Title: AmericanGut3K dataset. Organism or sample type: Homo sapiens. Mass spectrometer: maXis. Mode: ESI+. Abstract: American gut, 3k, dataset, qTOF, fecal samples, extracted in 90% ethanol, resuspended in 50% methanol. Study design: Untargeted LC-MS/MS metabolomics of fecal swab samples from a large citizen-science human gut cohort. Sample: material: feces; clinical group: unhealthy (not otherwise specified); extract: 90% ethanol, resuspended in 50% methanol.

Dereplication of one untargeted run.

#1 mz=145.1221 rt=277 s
83.049:14[C5H7O+ (loss of C3H10O)] 89.059:100 97.102:8[C7H13+ (loss of CH4O2)] 103.079:22 109.101:10[C8H13+ (loss of 2 H2O)] 117.087:9 121.082:7 122.017:9 130.076:9 145.122:86[C8H17O2+ (precursor)]
What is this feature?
C8H17O2+; most likely C8H16O2 as [M+H]+. No structure assigned. Class: Fatty Acyls.
Candidates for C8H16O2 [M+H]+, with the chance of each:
- 23% octanoate, CCCCCCCC(=O)O
- 5% 6-Methylheptanoic acid, CC(C)CCCCC(=O)O
- 4% Methyl heptanoate, CCCCCCC(=O)OC
- 68% none of these

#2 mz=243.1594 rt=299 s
81.069:39[C6H9+] 82.072:9 85.061:3 95.083:3 123.117:100[C9H15+] 124.119:11 179.179:3
Annotation?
C13H23O4+; most likely C13H22O4 as [M+H]+. No structure assigned.

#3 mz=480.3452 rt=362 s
86.094:5 104.106:13[C5H14NO+] 105.114:2 125.000:7[C2H6O4P+] 181.026:6[C5H10O5P+] 184.074:17[C5H15NO4P+] 240.101:4 303.232:2 478.286:2 480.344:100[C24H51NO6P+ (precursor)]
What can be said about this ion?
C24H51NO6P+; most likely C24H50NO6P as [M+H]+. No structure assigned. Class: Glycerophospholipids.

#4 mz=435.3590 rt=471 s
87.055:6 98.983:100[H4O4P+] 103.037:6 109.101:7[C8H13+] 116.993:14 137.134:8 147.102:9 155.012:6 163.095:16 267.173:9
Which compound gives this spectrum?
C24H52O4P+; most likely C24H51O4P as [M+H]+. No structure assigned.
Candidates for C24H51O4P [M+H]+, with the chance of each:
- 25% Tris(2-ethylhexyl)phosphate, CCCCC(CC)COP(=O)(OCC(CC)CCCC)OCC(CC)CCCC
- 5% didodecyl hydrogen phosphate, CCCCCCCCCCCCOP(=O)(O)OCCCCCCCCCCCC
- 5% trioctyl phosphate, CCCCCCCCOP(=O)(OCCCCCCCC)OCCCCCCCC
- 65% none of these

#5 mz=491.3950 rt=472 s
89.059:14 133.086:12 199.168:14[C12H23O2+] 297.277:100[C19H37O2+] 298.284:23 311.294:100[C20H39O2+] 312.296:13 321.121:9 377.180:12 433.245:8
What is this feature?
C27H55O7+; most likely C27H54O7 as [M+H]+. No structure assigned.
Candidates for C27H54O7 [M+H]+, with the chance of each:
- 17% CCCCCCCCCCCCCCCCC(=O)OCCOCCOCCOCCOCCO (in silico)
- 83% none of these

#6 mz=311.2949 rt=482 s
85.101:1[C6H13+] 88.070:1 95.086:1[C7H11+] 109.101:1[C8H13+] 210.244:1 283.169:1 290.319:1 311.295:100[C20H39O2+ (precursor)]
Annotation?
C20H39O2+; most likely C20H38O2 as [M+H]+. No structure assigned.
Candidates, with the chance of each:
- 43% oleyl acetate, CCCCCCCCC=CCCCCCCCCOC(C)=O as [M+H]+
- 9% Glycol stearate, CCCCCCCCCCCCCCCCCC(=O)OCCO as [M+H-H2O]+
- 4% 4,6-Icosanedione, CCCCCCCCCCCCCCC(=O)CC(=O)CCC as [M+H]+
- 44% none of these
